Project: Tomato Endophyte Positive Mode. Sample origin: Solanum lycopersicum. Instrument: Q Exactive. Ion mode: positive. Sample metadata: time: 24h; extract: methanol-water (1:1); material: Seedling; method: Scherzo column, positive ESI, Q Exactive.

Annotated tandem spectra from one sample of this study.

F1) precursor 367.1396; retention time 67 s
{86.097 (17.96)(C5H12N+) 104.107 (43.95)(C5H14NO+) 125.000 (9.77)(C2H6O4P+) 184.074 (100.00)(C5H15NO4P+ (loss of C5H14NO4P))}
Interpretation: Composition C10H29N2O8P2+; not identified further. This ion alone may not settle the call.

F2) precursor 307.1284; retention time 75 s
{84.045 (11.37)(C4H6NO+) 84.081 (38.89)(C5H10N+) 86.097 (5.27)(C5H12N+) 127.075 (11.07)(C7H11O2+ (loss of C8H8N2O3)) 130.050 (6.43)(C5H8NO3+ (loss of C10H11NO2)) 130.087 (4.64)(C6H12NO2+ (loss of C9H7NO3)) 164.082 (3.74) 178.050 (68.75)(C9H8NO3+ (loss of C6H11NO2)) 262.107 (69.53)(C14H16NO4+ (loss of CH3NO)) 307.129 (100.00)(C15H19N2O5+ precursor)}
Interpretation: Best ion formula, uncertain: C15H19N2O5+. This ion alone may not settle the call.

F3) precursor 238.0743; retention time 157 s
{72.081 (10.69)(C4H10N+ (loss of C4H6O5S)) 74.006 (16.94)(C2H4NS+ (loss of C6H12O5)) 84.081 (4.44)(C5H10N+ (loss of C3H6O5S)) 86.097 (3.01) 120.011 (100.00)(C3H6NO2S+ (loss of C5H10O3)) 150.055 (10.71)(C8H8NO2+ (loss of H8O3S)) 192.102 (3.10) 202.054 (2.77) 221.048 (4.04)(C8H13O5S+ (loss of NH3)) 238.073 (9.36)(C8H16NO5S+ precursor)}
Interpretation: Likely formula C8H15NO5S ([M+H]+, ion C8H16NO5S+). Class: Carboxylic acids and derivatives.
Ranked candidates for C8H15NO5S [M+H]+: CC(C(=O)O)C(O)CSCC(N)C(=O)O (in silico), p=0.07; CC(O)C(C)(SCC(N)C(=O)O)C(=O)O (in silico), p=0.05; other, p=0.88

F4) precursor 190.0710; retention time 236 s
{84.045 (52.10)(C4H6NO+ (loss of C3H6O4)) 97.029 (14.15)(C5H5O2+ (loss of C2H7NO3)) 102.055 (23.25)(C4H8NO2+ (loss of C3H4O3)) 116.986 (15.71) 130.050 (100.00)(C5H8NO3+ (loss of C2H4O2)) 146.997 (19.58) 148.061 (14.72)(C5H10NO4+ (loss of C2H2O)) 155.029 (13.90) 166.946 (18.51) 184.956 (49.63)}
Interpretation: Likely formula C7H11NO5 ([M+H]+, ion C7H12NO5+). Class: Carboxylic acids and derivatives.
Ranked candidates for C7H11NO5 [M+H]+: N-acetyl-dl-glutamic acid, CC(=O)NC(CCC(=O)O)C(=O)O, p=0.34; other, p=0.66

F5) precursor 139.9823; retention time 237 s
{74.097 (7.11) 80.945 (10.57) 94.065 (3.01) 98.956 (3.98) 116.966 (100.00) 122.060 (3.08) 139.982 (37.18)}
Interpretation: Not annotated.

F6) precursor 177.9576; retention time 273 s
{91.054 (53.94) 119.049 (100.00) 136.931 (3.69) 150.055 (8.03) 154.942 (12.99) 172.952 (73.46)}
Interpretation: Not annotated.

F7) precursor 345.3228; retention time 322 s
{84.081 (26.32)(C5H10N+) 112.112 (100.00)(C7H14N+) 129.139 (48.56)(C7H17N2+) 152.057 (14.39) 199.181 (11.34)(C11H23N2O+ (loss of C7H18N2O)) 200.165 (58.30)(C11H22NO2+ (loss of C7H19N3)) 200.983 (9.99) 271.238 (30.08)(C15H31N2O2+ (loss of C3H10N2)) 327.312 (17.11)(C18H39N4O+ (loss of H2O)) 345.323 (55.76)(C18H41N4O2+ precursor)}
Interpretation: Likely formula C18H40N4O2 ([M+H]+, ion C18H41N4O2+).
Ranked candidates for C18H40N4O2 [M+H]+: CCCCCC(O)CC(=O)NCCCNCCCCNCCCN (in silico), p=0.20; other, p=0.80

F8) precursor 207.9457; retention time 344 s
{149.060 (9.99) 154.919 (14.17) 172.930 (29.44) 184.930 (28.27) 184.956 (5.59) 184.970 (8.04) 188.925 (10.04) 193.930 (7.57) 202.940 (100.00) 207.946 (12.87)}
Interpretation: No annotation.

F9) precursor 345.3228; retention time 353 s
{72.081 (7.38)(C4H10N+) 84.081 (28.76)(C5H10N+) 112.112 (100.00)(C7H14N+) 129.139 (59.52)(C7H17N2+) 152.057 (10.08) 199.181 (11.08)(C11H23N2O+ (loss of C7H18N2O)) 200.164 (57.62)(C11H22NO2+ (loss of C7H19N3)) 271.238 (28.39)(C15H31N2O2+ (loss of C3H10N2)) 327.311 (16.61)(C18H39N4O+ (loss of H2O)) 345.323 (60.94)(C18H41N4O2+ precursor)}
Interpretation: Likely formula C18H40N4O2 ([M+H]+, ion C18H41N4O2+).
Ranked candidates for C18H40N4O2 [M+H]+: CCCCCC(O)CC(=O)NCCCNCCCCNCCCN (in silico), p=0.20; other, p=0.80

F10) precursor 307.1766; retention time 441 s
{84.045 (26.83)(C4H6NO+) 84.081 (24.04)(C5H10N+) 114.103 (17.63)(C5H12N3+ (loss of C10H11NO3)) 130.050 (11.31)(C5H8NO3+ (loss of C10H15N3)) 145.028 (39.04)(C9H5O2+ (loss of C6H18N4O)) 177.055 (100.00)(C10H9O3+ (loss of C5H14N4)) 215.139 (9.73)(C10H19N2O3+ (loss of C5H4N2)) 243.170 (11.32) 268.891 (16.87) 307.176 (61.52)(C15H23N4O3+ precursor)}
Interpretation: Composition C15H23N4O3+; not identified further.

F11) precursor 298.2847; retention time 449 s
{70.065 (3.14) 72.081 (6.15)(C4H10N+) 84.081 (2.45) 98.096 (100.00)(C6H12N+) 110.097 (2.91) 127.112 (2.84) 184.170 (22.69)(C11H22NO+ (loss of C6H14N2)) 255.243 (5.65)(C15H31N2O+ (loss of C2H5N)) 281.259 (2.84) 298.285 (12.52)(C17H36N3O+ precursor)}
Interpretation: Level 4: C17H36N3O+.

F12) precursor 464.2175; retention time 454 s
{84.081 (15.31)(C5H10N+) 86.097 (71.24)(C5H12N+) 87.055 (17.52)(C3H7N2O+) 104.053 (100.00)(C4H10NS+) 133.061 (66.65)(C4H9N2O3+) 143.082 (37.04)(C6H11N2O2+) 191.085 (18.20) 201.123 (16.54)(C9H17N2O3+) 219.081 (13.02) 264.101 (52.73)(C9H18N3O4S+)}
Interpretation: Likely formula C18H33N5O7S ([M+H]+, ion C18H34N5O7S+).
Ranked candidates for C18H33N5O7S [M+H]+: CCC(C)C(N)C(=O)NC(CO)C(=O)NC(CCSC)C(=O)NC(CC(N)=O)C(=O)O (in silico), p=0.13; other, p=0.87

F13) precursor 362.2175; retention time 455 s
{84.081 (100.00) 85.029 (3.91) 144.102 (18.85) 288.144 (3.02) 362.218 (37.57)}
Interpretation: Precursor ion composition C17H32NO7+; no structure assigned.

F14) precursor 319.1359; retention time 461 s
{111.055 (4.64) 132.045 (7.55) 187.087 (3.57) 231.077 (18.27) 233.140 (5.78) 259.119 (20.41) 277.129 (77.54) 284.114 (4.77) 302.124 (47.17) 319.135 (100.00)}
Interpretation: No annotation.

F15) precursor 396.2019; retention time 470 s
{84.081 (100.00)(C5H10N+) 91.054 (16.41)(C7H7+) 144.102 (15.12)(C7H14NO2+) 288.144 (2.99) 396.202 (38.13)(C20H30NO7+ precursor)}
Interpretation: Best ion formula, uncertain: C20H30NO7+.

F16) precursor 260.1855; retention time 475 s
{84.081 (14.47)(C5H10N+ (loss of C8H16O4)) 86.060 (11.55)(C4H8NO+ (loss of C9H18O3)) 87.044 (26.07)(C4H7O2+ (loss of C9H19NO2)) 98.060 (31.03)(C5H8NO+ (loss of C8H18O3)) 109.101 (7.99)(C8H13+ (loss of C5H13NO4)) 154.123 (19.92)(C9H16NO+ (loss of C4H10O3)) 156.138 (11.15)(C9H18NO+ (loss of C4H8O3)) 172.133 (29.71)(C9H18NO2+ (loss of C4H8O2)) 224.165 (17.02)(C13H22NO2+ (loss of 2 H2O)) 260.186 (100.00)(C13H26NO4+ precursor)}
Interpretation: Composition C13H26NO4+; not identified further. Class: Carboxylic acids and derivatives.

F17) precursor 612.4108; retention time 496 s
{70.065 (6.32)(C4H8N+) 85.029 (6.03)(C4H5O2+) 95.086 (8.10)(C7H11+) 140.107 (10.12)(C8H14NO+) 161.133 (7.18)(C12H17+) 162.128 (17.76)(C11H16N+) 163.112 (5.42)(C11H15O+) 255.211 (10.04)(C19H27+) 576.390 (17.50)(C33H54NO7+ (loss of 2 H2O)) 594.401 (100.00)(C33H56NO8+ (loss of H2O))}
Interpretation: Best ion formula, uncertain: C33H58NO9+.

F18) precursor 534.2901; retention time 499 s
{73.029 (47.63)(C3H5O2+) 85.029 (100.00)(C4H5O2+) 91.039 (18.02)(C3H7O3+) 97.028 (72.51)(C5H5O2+) 115.039 (47.56)(C5H7O3+) 127.039 (38.33)(C6H7O3+) 145.050 (51.07)(C6H9O4+) 162.128 (21.17)(C11H16N+) 414.337 (19.80) 432.347 (38.26)}
Interpretation: Composition C25H44NO11+; not identified further.

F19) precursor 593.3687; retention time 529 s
{81.070 (68.55)(C6H9+) 85.029 (50.24)(C4H5O2+) 147.117 (33.33)(C11H15+) 159.117 (31.15)(C12H15+) 161.133 (62.30)(C12H17+) 213.164 (41.70)(C16H21+) 255.211 (100.00)(C19H27+) 273.221 (35.72)(C19H29O+) 435.274 (43.77)(C25H39O6+ (loss of C8H14O3)) 593.369 (48.00)(C33H53O9+ precursor)}
Interpretation: Composition C33H53O9+; not identified further.

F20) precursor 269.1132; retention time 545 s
{81.070 (9.05)(C6H9+ (loss of C6H8N2O5)) 87.044 (15.14)(C4H7O2+ (loss of C8H10N2O3)) 109.040 (9.48)(C5H5N2O+ (loss of C7H12O4)) 145.029 (13.45)(C9H5O2+ (loss of C3H12N2O3)) 151.087 (14.72)(C8H11N2O+ (loss of C4H6O4)) 161.071 (15.09)(C9H9N2O+ (loss of C3H8O4)) 177.067 (100.00)(C9H9N2O2+ (loss of C3H8O3)) 195.077 (25.32)(C9H11N2O3+ (loss of C3H6O2)) 251.103 (12.40)(C12H15N2O4+ (loss of H2O)) 269.113 (9.54)(C12H17N2O5+ precursor)}
Interpretation: Likely formula C12H16N2O5 ([M+H]+, ion C12H17N2O5+).
Ranked candidates for C12H16N2O5 [M+H]+: Musk ambrette, COc1c(C(C)(C)C)cc([N+](=O)[O-])c(C)c1[N+](=O)[O-], p=0.19; other, p=0.81

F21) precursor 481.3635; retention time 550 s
{84.045 (4.32)(C4H6NO+) 84.081 (4.41)(C5H10N+) 121.065 (5.19)(C8H9O+) 191.155 (7.93)(C12H19N2+) 237.160 (6.64)(C13H21N2O2+) 352.063 (4.86) 365.244 (6.63)(C20H33N2O4+ (loss of C7H16O)) 445.342 (14.15)(C27H45N2O3+ (loss of 2 H2O)) 463.354 (49.32)(C27H47N2O4+ (loss of H2O)) 481.365 (100.00)(C27H49N2O5+ precursor)}
Interpretation: Best ion formula, uncertain: C27H49N2O5+.

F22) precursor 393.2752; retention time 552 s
{91.054 (12.96)(C7H7+) 119.086 (5.99)(C9H11+) 136.062 (4.57) 149.071 (3.81)(C8H9N2O+) 287.248 (2.83)(C19H31N2+ (loss of C3H6O4)) 315.242 (4.43)(C20H31N2O+ (loss of C2H6O3)) 333.253 (4.64)(C20H33N2O2+ (loss of C2H4O2)) 357.254 (13.44)(C22H33N2O2+ (loss of 2 H2O)) 375.264 (20.43)(C22H35N2O3+ (loss of H2O)) 393.275 (100.00)(C22H37N2O4+ precursor)}
Interpretation: Best ion formula, uncertain: C22H37N2O4+.

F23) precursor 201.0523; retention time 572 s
{71.086 (2.90) 98.984 (100.00)(H4O4P+ (loss of C5H10O2)) 127.016 (33.59)(C2H8O4P+ (loss of C3H6O2))}
Interpretation: Likely formula C5H13O6P ([M+H]+, ion C5H14O6P+).
Ranked candidates for C5H13O6P [M+H]+: 2,3-dihydroxypropyl ethyl hydrogen phosphate, CCOP(=O)(O)OCC(O)CO, p=0.39; 1,3-dihydroxypropan-2-yl ethyl hydrogen phosphate, CCOP(=O)(O)OC(CO)CO, p=0.19; other, p=0.42

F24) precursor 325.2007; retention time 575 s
{81.034 (34.40) 81.070 (32.52)(C6H9+) 85.029 (33.76) 95.049 (46.22)(C6H7O+) 97.101 (35.91)(C7H13+) 109.065 (43.68)(C7H9O+) 121.065 (83.98)(C8H9O+) 289.179 (98.34)(C18H25O3+ (loss of 2 H2O)) 307.190 (100.00)(C18H27O4+ (loss of H2O)) 325.200 (46.48)(C18H29O5+ precursor)}
Interpretation: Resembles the [M+H-2H2O]+ spectrum of FA 18:2;O3 (m/z 293.2111); the precursor differs by +O2. Ion formula C18H29O5+. Treat the relationship as a lead only.

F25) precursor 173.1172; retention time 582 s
{81.070 (14.05)(C6H9+ (loss of C3H8O3)) 83.086 (8.91)(C6H11+ (loss of C3H6O3)) 91.054 (7.97)(C7H7+ (loss of C2H10O3)) 95.086 (5.33)(C7H11+ (loss of C2H6O3)) 109.101 (100.00)(C8H13+ (loss of CH2O2 + H2O)) 119.086 (9.12)(C9H11+ (loss of 3 H2O)) 131.086 (29.76) 145.101 (9.31) 158.109 (7.32) 173.117 (6.38)(C9H17O3+ precursor)}
Interpretation: Likely formula C9H16O3 ([M+H]+, ion C9H17O3+).
Ranked candidates for C9H16O3 [M+H]+: FA 9:1+1O, O=CCCCCCCCC(=O)O, p=0.08; 8-oxo-nonanoic acid, CC(=O)CCCCCCC(=O)O, p=0.03; other, p=0.89

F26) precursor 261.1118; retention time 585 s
{85.029 (31.10)(C4H5O2+ (loss of C11H12O2)) 91.054 (28.12)(C7H7+ (loss of C8H10O4)) 107.049 (45.87)(C7H7O+ (loss of C8H10O3)) 135.080 (39.33)(C9H11O+ (loss of C6H6O3)) 145.065 (72.66)(C10H9O+ (loss of C5H8O3)) 163.075 (40.36)(C10H11O2+ (loss of C5H6O2)) 171.080 (42.55)(C12H11O+ (loss of C3H6O3)) 199.075 (100.00)(C13H11O2+ (loss of C2H6O2)) 203.070 (78.37)(C12H11O3+ (loss of C3H6O)) 261.111 (62.21)(C15H17O4+ precursor)}
Interpretation: Composition C15H17O4+; not identified further.

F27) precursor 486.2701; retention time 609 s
{95.086 (10.48)(C7H11+) 109.101 (9.92)(C8H13+) 139.112 (14.47)(C9H15O+) 151.112 (39.82)(C10H15O+) 173.118 (10.15)(C9H17O3+) 275.200 (9.78)(C18H27O2+) 293.211 (100.00)(C18H29O3+ (loss of C6H11NO6)) 450.249 (20.37)(C24H36NO7+ (loss of 2 H2O)) 468.259 (17.48)(C24H38NO8+ (loss of H2O)) 486.269 (19.15)(C24H40NO9+ precursor)}
Interpretation: Composition C24H40NO9+; not identified further.

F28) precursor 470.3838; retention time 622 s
{81.070 (13.31)(C6H9+) 93.070 (7.32)(C7H9+) 95.086 (14.83)(C7H11+) 109.101 (6.96)(C8H13+) 198.149 (18.25)(C11H20NO2+) 216.160 (70.26)(C11H22NO3+) 280.263 (22.94)(C18H34NO+ (loss of C9H18O4)) 298.274 (30.44)(C18H36NO2+ (loss of C9H16O3)) 388.249 (7.39) 470.385 (100.00)(C27H52NO5+ precursor)}
Interpretation: Best ion formula, uncertain: C27H52NO5+.

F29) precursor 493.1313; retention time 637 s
{136.062 (21.58) 151.112 (2.05) 171.006 (5.63) 245.078 (100.00)(C12H14NaO4+) 271.042 (19.67)(C9H12NaO8+) 449.142 (6.87)(C20H26NaO10+ (loss of CO2)) 493.132 (26.73)(C21H26NaO12+ precursor)}
Interpretation: Likely formula C21H26O12 ([M+Na]+, ion C21H26NaO12+).
Ranked candidates for C21H26O12 [M+Na]+: CCCCOC(=O)c1ccccc1C(=O)OC1OC(COC(=O)CC(=O)O)C(O)C(O)C1O (in silico), p=0.14; other, p=0.86

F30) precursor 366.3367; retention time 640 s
{79.054 (11.24)(C6H7+) 81.070 (52.98)(C6H9+) 83.086 (10.34)(C6H11+) 91.054 (46.41)(C7H7+) 93.070 (11.05)(C7H9+) 95.086 (45.12)(C7H11+) 109.101 (18.66)(C8H13+) 119.086 (23.00)(C9H11+) 307.263 (100.00)(C20H35O2+ (loss of C3H9N)) 366.337 (92.38)(C23H44NO2+ precursor)}
Interpretation: Composition C23H44NO2+; not identified further.

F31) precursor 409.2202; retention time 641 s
{85.029 (1.81)(C4H5O2+) 105.018 (1.60)(C3H5O4+) 177.055 (1.62)(C10H9O3+) 179.068 (3.15)(C8H12NaO3+) 223.131 (2.14)(C11H20NaO3+ (loss of C9H14O4)) 253.141 (3.60)(C12H22NaO4+ (loss of C8H12O3)) 281.136 (12.85)(C13H22NaO5+ (loss of C7H12O2)) 284.177 (4.13)(C19H24O2+•) 391.208 (3.79)(C20H32NaO6+ (loss of H2O)) 409.219 (100.00)(C20H34NaO7+ precursor)}
Interpretation: Likely formula C20H34O7 ([M+Na]+, ion C20H34NaO7+).

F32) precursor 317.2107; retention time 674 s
{95.049 (27.10)(C6H7O+) 95.086 (23.17)(C7H11+) 107.086 (42.85)(C8H11+) 109.101 (89.31)(C8H13+) 119.086 (59.91)(C9H11+ (loss of C11H18O3)) 137.096 (68.70)(C9H13O+ (loss of C11H16O2)) 151.076 (68.55)(C9H11O2+ (loss of C11H18O)) 189.128 (28.15)(C13H17O+ (loss of C7H12O2)) 207.138 (25.68)(C13H19O2+ (loss of C7H10O)) 317.211 (100.00)(C20H29O3+ precursor)}
Interpretation: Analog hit: FA 18:4+1O | CCC=CCC1C(=O)C=CC1CCCCCCCC(=O)O | [M+H-H2O]+ | delta +42.0106 | +C2H2O. Ion formula C20H29O3+. Treat the relationship as a lead only.

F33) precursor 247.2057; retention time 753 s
{79.054 (20.54)(C6H7+ (loss of C11H20O)) 81.070 (25.22)(C6H9+ (loss of C11H18O)) 93.070 (25.78)(C7H9+ (loss of C10H18O)) 95.086 (24.51)(C7H11+ (loss of C10H16O)) 105.070 (15.48)(C8H9+ (loss of C9H18O)) 107.086 (20.75)(C8H11+ (loss of C9H16O)) 121.101 (23.63)(C9H13+ (loss of C8H14O)) 177.128 (17.53)(C12H17O+ (loss of C5H10)) 229.196 (21.64)(C17H25+ (loss of H2O)) 247.206 (100.00)(C17H27O+ precursor)}
Interpretation: Level 3: related to the [M+H-H2O]+ ion of 2-Methyl-6-methylidene-9-propan-2-yl-11-oxatricyclo[6.2.1.01,5]undecan-8-ol, C=C1CC2(O)OC3(CC2C(C)C)C(C)CCC13, with +C2H4 (+28.0313 Da). Ion formula C17H27O+. The link is tentative.

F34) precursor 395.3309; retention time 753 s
{81.070 (46.43)(C6H9+) 83.086 (100.00)(C6H11+) 95.086 (32.01)(C7H11+) 125.133 (34.41)(C9H17+) 211.148 (36.05)(C16H19+ (loss of C12H24O)) 251.180 (46.64)(C19H23+ (loss of C9H20O)) 253.195 (30.58)(C19H25+ (loss of C9H18O)) 293.226 (37.46)(C22H29+ (loss of C6H14O)) 377.322 (43.90)(C28H41+ (loss of H2O)) 395.332 (84.36)(C28H43O+ precursor)}
Interpretation: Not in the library, but it fragments like Ergosterol (CC(C)C(C)C=CC(C)C1CCC2C3=CC=C4CC(O)CCC4(C)C3CCC21C) offset by -2.0157 = -H2. Ion C28H43O+, neutral C28H42O. Likely change: two fewer hydrogens (one more ring or double bond). The formula is firmer than the structure.

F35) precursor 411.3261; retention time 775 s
{81.070 (11.44)(C6H9+) 83.086 (27.76)(C6H11+) 95.086 (11.19)(C7H11+) 125.133 (8.81)(C9H17+) 133.101 (8.69)(C10H13+) 173.096 (13.04)(C12H13O+) 268.182 (42.16)(C19H24O+•) 269.190 (10.99)(C19H25O+ (loss of C9H18O)) 393.315 (34.23)(C28H41O+ (loss of H2O)) 411.326 (100.00)(C28H43O2+ precursor)}
Interpretation: Composition C28H43O2+; not identified further.

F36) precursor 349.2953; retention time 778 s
{71.086 (19.40)(C5H11+) 81.070 (20.10)(C6H9+) 85.101 (18.05)(C6H13+) 89.060 (88.79) 119.086 (18.50)(C9H11+) 123.081 (49.67)(C8H11O+) 133.086 (28.51) 179.143 (100.00)(C12H19O+ (loss of C7H22O4)) 195.123 (23.75)(C8H19O5+ (loss of C11H22)) 293.210 (18.27)}
Interpretation: Likely formula C19H40O5 ([M+H]+, ion C19H41O5+).
Ranked candidates for C19H40O5 [M+H]+: 2-[2-[2-(2-undecoxyethoxy)ethoxy]ethoxy]ethanol, CCCCCCCCCCCOCCOCCOCCOCCO, p=0.47; other, p=0.53

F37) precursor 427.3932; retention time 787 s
{81.070 (84.28)(C6H9+) 95.086 (100.00)(C7H11+) 107.086 (50.73)(C8H11+) 109.101 (96.97)(C8H13+) 121.101 (53.81)(C9H13+) 123.117 (52.88)(C9H15+) 135.117 (50.20)(C10H15+) 149.133 (54.15)(C11H17+) 163.148 (34.94) 427.394 (52.59)(C30H51O+ precursor)}
Interpretation: [M+H]+ of C30H50O. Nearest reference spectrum lanosterol, C1CC(O)C(C)(C)C2CCC3=C(CCC4(C)C(C(C)CCC=C(C)C)CCC34C)C12C; the fit is partial, so an isomer is as likely.

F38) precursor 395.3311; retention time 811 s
{81.070 (35.62)(C6H9+) 83.086 (88.57)(C6H11+) 125.133 (32.20)(C9H17+) 157.101 (25.81)(C12H13+) 211.148 (33.91)(C16H19+ (loss of C12H24O)) 251.179 (50.73)(C19H23+ (loss of C9H20O)) 293.226 (27.61)(C22H29+ (loss of C6H14O)) 311.236 (26.81)(C22H31O+ (loss of C6H12)) 377.321 (46.29)(C28H41+ (loss of H2O)) 395.330 (100.00)(C28H43O+ precursor)}
Interpretation: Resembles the [M+H]+ spectrum of Ergosterol (CC(C)C(C)C=CC(C)C1CCC2C3=CC=C4CC(O)CCC4(C)C3CCC21C, m/z 397.3465); the precursor differs by -H2. Ion C28H43O+, neutral C28H42O. Likely change: two fewer hydrogens (one more ring or double bond). The formula is firmer than the structure.
